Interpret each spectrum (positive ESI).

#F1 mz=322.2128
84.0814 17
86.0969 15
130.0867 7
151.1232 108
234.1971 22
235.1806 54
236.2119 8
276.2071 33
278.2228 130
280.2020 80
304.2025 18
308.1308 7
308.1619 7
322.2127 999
Best ion formula, uncertain: C17H28N3O3+. Confidence 0.77. It comes off at 60 s.
Peak assignments: 322.2127: C17H28N3O3+ precursor; 304.2025: C17H26N3O2+ (loss of H2O); 280.2020: C15H26N3O2+ (loss of C2H2O); 278.2228: C16H28N3O+ (loss of CO2); 276.2071: C16H26N3O+ (loss of CH2O2); 236.2119: C14H26N3+ (loss of C3H2O3); 235.1806: C14H23N2O+ (loss of C3H5NO2); 234.1971: C14H24N3+ (loss of C3H4O3); 151.1232: C9H15N2+; 130.0867: C6H12NO2+; 86.0969: C5H12N+; 84.0814: C5H10N+
Chance of each structure for C17H27N3O3 [M+H]+: CC(=O)NC(CCCCNCCCCc1cccnc1)C(=O)O (in silico) 16%; something else 84%

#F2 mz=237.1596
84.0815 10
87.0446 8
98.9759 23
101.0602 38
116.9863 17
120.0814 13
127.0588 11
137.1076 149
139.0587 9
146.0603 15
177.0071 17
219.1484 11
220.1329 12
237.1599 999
The ion is C13H21N2O2+. Confidence 0.94. It comes off at 60 s.
Peak assignments: 237.1599: C13H21N2O2+ precursor; 220.1329: C13H18NO2+ (loss of NH3); 137.1076: C8H13N2+; 120.0814: C8H10N+; 101.0602: C5H9O2+; 87.0446: C4H7O2+; 84.0815: C5H10N+

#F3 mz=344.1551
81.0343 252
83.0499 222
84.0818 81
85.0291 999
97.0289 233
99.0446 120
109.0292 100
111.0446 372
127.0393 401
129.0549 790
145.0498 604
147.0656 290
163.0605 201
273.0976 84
Likely formula C12H22O10 ([M+NH4]+, ion C12H26NO10+). Confidence 0.99. It comes off at 61 s.
Peak assignments: 273.0976: C12H17O7+ (loss of H9NO3); 163.0605: C6H11O5+; 147.0656: C6H11O4+; 145.0498: C6H9O4+; 129.0549: C6H9O3+; 127.0393: C6H7O3+; 111.0446: C6H7O2+; 109.0292: C6H5O2+; 99.0446: C5H7O2+; 97.0289: C5H5O2+; 85.0291: C4H5O2+; 83.0499: C5H7O+; 81.0343: C5H5O+

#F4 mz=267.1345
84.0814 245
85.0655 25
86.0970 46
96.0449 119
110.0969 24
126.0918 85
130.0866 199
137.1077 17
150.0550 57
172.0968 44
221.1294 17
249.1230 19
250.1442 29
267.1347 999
The ion is C13H19N2O4+. Class: Carboxylic acids and derivatives. Confidence 0.96. It comes off at 61 s.
Peak assignments: 267.1347: C13H19N2O4+ precursor; 249.1230: C13H17N2O3+ (loss of H2O); 221.1294: C12H17N2O2+ (loss of CH2O2); 172.0968: C8H14NO3+ (loss of C5H5NO); 150.0550: C8H8NO2+; 137.1077: C8H13N2+; 130.0866: C6H12NO2+; 126.0918: C7H12NO+; 110.0969: C7H12N+; 96.0449: C5H6NO+; 86.0970: C5H12N+; 85.0655: C5H9O+; 84.0814: C5H10N+
Chance of each structure for C13H18N2O4 [M+H]+: CC(=O)NC(CCCCn1ccc(=O)cc1)C(=O)O (in silico) 12%; CC(=O)NC(CCCC[n+]1cccc(O)c1)C(=O)[O-] (in silico) 3%; something else 85%

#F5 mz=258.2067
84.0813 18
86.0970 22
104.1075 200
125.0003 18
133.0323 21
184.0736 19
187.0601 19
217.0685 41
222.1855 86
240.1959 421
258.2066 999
The ion is C14H28NO3+. Confidence 0.99. It comes off at 61 s.
Peak assignments: 258.2066: C14H28NO3+ precursor; 240.1959: C14H26NO2+ (loss of H2O); 222.1855: C14H24NO+ (loss of 2 H2O); 104.1075: C5H14NO+; 86.0970: C5H12N+; 84.0813: C5H10N+
Chance of each structure for C14H27NO3 [M+H]+: CC1NC(CCCCCCCC(=O)O)CCC1O 13%; something else 87%

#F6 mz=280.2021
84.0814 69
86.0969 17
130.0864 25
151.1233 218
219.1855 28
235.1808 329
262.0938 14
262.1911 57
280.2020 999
The ion is C15H26N3O2+. Class: Carboxylic acids and derivatives. Confidence 0.99. It comes off at 61 s.
Peak assignments: 280.2020: C15H26N3O2+ precursor; 262.1911: C15H24N3O+ (loss of H2O); 235.1808: C14H23N2O+ (loss of CH3NO); 219.1855: C14H23N2+ (loss of CH3NO2); 151.1233: C9H15N2+; 130.0864: C6H12NO2+; 86.0969: C5H12N+; 84.0814: C5H10N+

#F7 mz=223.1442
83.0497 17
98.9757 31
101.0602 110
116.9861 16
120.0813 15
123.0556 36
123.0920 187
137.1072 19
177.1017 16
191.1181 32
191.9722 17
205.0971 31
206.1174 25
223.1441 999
The ion is C12H19N2O2+. Confidence 0.95. It comes off at 62 s.
Peak assignments: 223.1441: C12H19N2O2+ precursor; 206.1174: C12H16NO2+ (loss of NH3); 191.1181: C11H15N2O+ (loss of CH4O); 177.1017: C10H13N2O+ (loss of C2H6O); 137.1072: C8H13N2+ (loss of C4H6O2); 123.0920: C7H11N2+; 123.0556: C6H7N2O+; 120.0813: C8H10N+; 101.0602: C5H9O2+; 83.0497: C5H7O+

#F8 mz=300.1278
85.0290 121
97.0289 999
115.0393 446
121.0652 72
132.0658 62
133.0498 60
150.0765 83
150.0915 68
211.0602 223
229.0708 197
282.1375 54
Likely formula C10H18O9 ([M+NH4]+, ion C10H22NO9+). Class: Organooxygen compounds. Confidence 0.98. It comes off at 63 s.
Peak assignments: 229.0708: C10H13O6+ (loss of H9NO3); 211.0602: C10H11O5+ (loss of H11NO4); 150.0915: C9H12NO+; 150.0765: C5H12NO4+; 133.0498: C5H9O4+; 121.0652: C8H9O+; 115.0393: C5H7O3+; 97.0289: C5H5O2+; 85.0290: C4H5O2+
Chance of each structure for C10H18O9 [M+NH4]+: Arabinopyranobiose, OC1COC(OC2C(O)COC(O)C2O)C(O)C1O 6%; 2-O-b-Xylopyranosyl-arabinose, OC1COC(OC2C(O)OCC(O)C2O)C(O)C1O 5%; something else 89%

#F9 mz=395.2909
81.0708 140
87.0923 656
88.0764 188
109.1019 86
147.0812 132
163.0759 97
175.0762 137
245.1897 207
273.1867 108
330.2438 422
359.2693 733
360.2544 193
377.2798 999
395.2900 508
Likely formula C22H38N2O4 ([M+H]+, ion C22H39N2O4+). Confidence 0.80. It comes off at 362 s.
Peak assignments: 395.2900: C22H39N2O4+ precursor; 377.2798: C22H37N2O3+ (loss of H2O); 360.2544: C22H34NO3+ (loss of H2O + NH3); 359.2693: C22H35N2O2+ (loss of 2 H2O); 330.2438: C21H32NO2+ (loss of CH7NO2); 245.1897: C17H25O+; 175.0762: C11H11O2+; 163.0759: C10H11O2+; 147.0812: C10H11O+; 109.1019: C8H13+; 88.0764: C4H10NO+; 87.0923: C4H11N2+; 81.0708: C6H9+

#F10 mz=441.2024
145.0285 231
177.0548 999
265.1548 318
[M+H]+ of C24H28N2O6. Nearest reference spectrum Diferuloyl putrescine, COc1cc(C=CC(=O)NCCCCNC(=O)C=Cc2ccc(O)c(OC)c2)ccc1O; the fit is partial, so an isomer is as likely. Class: Benzenoids / Phenols. It comes off at 363 s.
Peak assignments: 265.1548: C14H21N2O3+; 177.0548: C10H9O3+; 145.0285: C9H5O2+

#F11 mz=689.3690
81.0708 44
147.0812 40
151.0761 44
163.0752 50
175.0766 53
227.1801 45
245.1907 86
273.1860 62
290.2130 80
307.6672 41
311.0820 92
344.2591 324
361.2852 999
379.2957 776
No confident match or formula. It comes off at 369 s.

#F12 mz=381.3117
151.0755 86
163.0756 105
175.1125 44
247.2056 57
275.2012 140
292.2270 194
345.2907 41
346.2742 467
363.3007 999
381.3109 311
The ion is C22H41N2O3+. Confidence 0.98. It comes off at 383 s.
Peak assignments: 381.3109: C22H41N2O3+ precursor; 363.3007: C22H39N2O2+ (loss of H2O); 346.2742: C22H36NO2+ (loss of H2O + NH3); 345.2907: C22H37N2O+ (loss of 2 H2O); 292.2270: C18H30NO2+ (loss of C4H11NO); 247.2056: C17H27O+; 175.1125: C12H15O+; 163.0756: C10H11O2+; 151.0755: C9H11O2+

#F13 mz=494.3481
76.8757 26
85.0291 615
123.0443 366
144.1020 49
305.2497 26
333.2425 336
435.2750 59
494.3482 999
Lipid: CAR 21:4;O2 (C28H47NO6, [M+H]+). Only the carbons, unsaturation and extra oxygens of the chain are known. It comes off at 409 s.
Peak assignments: 494.3482: C28H48NO6+ precursor; 435.2750: C25H39O6+ (loss of C3H9N); 333.2425: C21H33O3+; 305.2497: C20H33O2+; 144.1020: C7H14NO2+; 123.0443: C7H7O2+; 85.0291: C4H5O2+

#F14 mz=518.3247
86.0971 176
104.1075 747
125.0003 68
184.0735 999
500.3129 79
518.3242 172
[M+H]+ of LPC 18:3, C26H48NO7P (rule-based lipid annotation). Double-bond position and branching are not determined. It comes off at 445 s.
Peak assignments: 518.3242: C26H49NO7P+ precursor; 500.3129: C26H47NO6P+ (loss of H2O); 184.0735: C5H15NO4P+; 125.0003: C2H6O4P+; 104.1075: C5H14NO+; 86.0971: C5H12N+

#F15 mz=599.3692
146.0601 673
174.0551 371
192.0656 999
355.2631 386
Likely formula C34H47NO7 ([M+NH4]+, ion C34H51N2O7+). Class: Steroids and steroid derivatives. Confidence 0.98. It comes off at 456 s.
Peak assignments: 355.2631: C24H35O2+; 192.0656: C10H10NO3+; 174.0551: C10H8NO2+; 146.0601: C9H8NO+
Chance of each structure for C34H47NO7 [M+NH4]+: CC(CCC(=O)O)C1CCC2C3C(O)CC4CC(OC(=O)CC5C(=O)Nc6ccccc65)CCC4(C)C3CC(O)C12C (in silico) 15%; something else 85%

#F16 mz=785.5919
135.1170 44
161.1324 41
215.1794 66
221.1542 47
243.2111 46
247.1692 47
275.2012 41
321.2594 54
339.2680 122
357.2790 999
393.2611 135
The ion is C48H81O8+. Class: Steroids and steroid derivatives. Confidence 1.00. It comes off at 457 s.
Peak assignments: 357.2790: C24H37O2+; 339.2680: C24H35O+; 321.2594: C24H33+; 275.2012: C18H27O2+; 247.1692: C16H23O2+; 243.2111: C18H27+; 221.1542: C14H21O2+; 215.1794: C16H23+; 161.1324: C12H17+; 135.1170: C10H15+
Chance of each structure for C24H40O4 [2M+H]+: Deoxycholic acid, CC(CCC(=O)O)C1CCC2C3CCC4CC(O)CCC4(C)C3CC(O)C12C 30%; ChenoDeoxyCholic acid, CC(CCC(=O)O)C1CCC2C3C(O)CC4CC(O)CCC4(C)C3CCC12C 14%; Hyodeoxycholic acid, CC(CCC(=O)O)C1CCC2C3CC(O)C4CC(O)CCC4(C)C3CCC12C 7%; 1beta,3alpha-Dihydroxy-5beta-cholan-24-oic Acid, CC(CCC(=O)O)C1CCC2C3CCC4CC(O)CC(O)C4(C)C3CCC12C 4%; CC(CCC(=O)O)C1CCC2C3CCC4CC(O)CCC4(C)C3C(O)CC12C 4%; something else 41%

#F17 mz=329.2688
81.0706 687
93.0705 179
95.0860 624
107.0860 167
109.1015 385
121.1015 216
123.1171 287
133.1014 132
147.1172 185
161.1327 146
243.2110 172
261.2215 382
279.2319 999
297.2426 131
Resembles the [M+H]+ spectrum of 8-hydroxy-8-(3-octyloxiran-2-yl)octanoic acid (CCCCCCCCC1OC1C(O)CCCCCCC(=O)O, m/z 315.2530); the precursor differs by +CH2. That gives C19H36O4 ([M+H]+). Suggests one more CH2 (methylated form or homolog). The formula is firmer than the structure. It comes off at 465 s.
Peak assignments: 279.2319: C18H31O2+ (loss of CH6O2); 261.2215: C18H29O+ (loss of CH8O3); 243.2110: C18H27+ (loss of CH10O4); 161.1327: C12H17+; 147.1172: C11H15+; 133.1014: C10H13+; 123.1171: C9H15+; 121.1015: C9H13+; 109.1015: C8H13+; 107.0860: C8H11+; 95.0860: C7H11+; 93.0705: C7H9+; 81.0706: C6H9+

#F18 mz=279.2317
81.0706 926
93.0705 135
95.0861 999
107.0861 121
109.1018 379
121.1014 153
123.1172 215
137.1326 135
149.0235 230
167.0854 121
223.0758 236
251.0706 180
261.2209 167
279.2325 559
The ion is C18H31O2+. Confidence 1.00. It comes off at 466 s.
Peak assignments: 279.2325: C18H31O2+ precursor; 261.2209: C18H29O+ (loss of H2O); 137.1326: C10H17+; 123.1172: C9H15+; 121.1014: C9H13+; 109.1018: C8H13+; 107.0861: C8H11+; 95.0861: C7H11+; 93.0705: C7H9+; 81.0706: C6H9+

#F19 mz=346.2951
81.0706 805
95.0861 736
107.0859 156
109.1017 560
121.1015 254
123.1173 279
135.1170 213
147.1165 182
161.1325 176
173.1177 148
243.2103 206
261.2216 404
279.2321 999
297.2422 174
Likely formula C19H36O4 ([M+NH4]+, ion C19H40NO4+). Confidence 0.98. It comes off at 466 s.
Peak assignments: 297.2422: C18H33O3+ (loss of CH7NO); 279.2321: C18H31O2+ (loss of CH9NO2); 261.2216: C18H29O+ (loss of CH11NO3); 243.2103: C18H27+; 173.1177: C9H17O3+; 161.1325: C12H17+; 147.1165: C11H15+; 135.1170: C10H15+; 123.1173: C9H15+; 121.1015: C9H13+; 109.1017: C8H13+; 107.0859: C8H11+; 95.0861: C7H11+; 81.0706: C6H9+

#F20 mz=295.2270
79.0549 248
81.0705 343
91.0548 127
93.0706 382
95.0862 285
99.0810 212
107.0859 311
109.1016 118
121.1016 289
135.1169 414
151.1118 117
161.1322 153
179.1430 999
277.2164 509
FA 18:3;O, C18H30O3, [M+H]+ (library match). (fatty acid). It comes off at 470 s.
Peak assignments: 277.2164: C18H29O2+ (loss of H2O); 179.1430: C12H19O+; 161.1322: C12H17+; 151.1118: C10H15O+; 135.1169: C10H15+; 121.1016: C9H13+; 109.1016: C8H13+; 107.0859: C8H11+; 99.0810: C6H11O+; 95.0862: C7H11+; 93.0706: C7H9+; 91.0548: C7H7+; 81.0705: C6H9+; 79.0549: C6H7+

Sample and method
Organism: Mus musculus
MS platform: Q Exactive
Preparation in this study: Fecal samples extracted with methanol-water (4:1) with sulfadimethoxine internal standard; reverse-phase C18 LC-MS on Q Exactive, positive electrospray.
Material: feces
Method: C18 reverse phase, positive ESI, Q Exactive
Treatment: iron-enriched diet (0.6% Fe)
Time: day 0
Health: healthy
Extract: methanol-water (4:1)
Study: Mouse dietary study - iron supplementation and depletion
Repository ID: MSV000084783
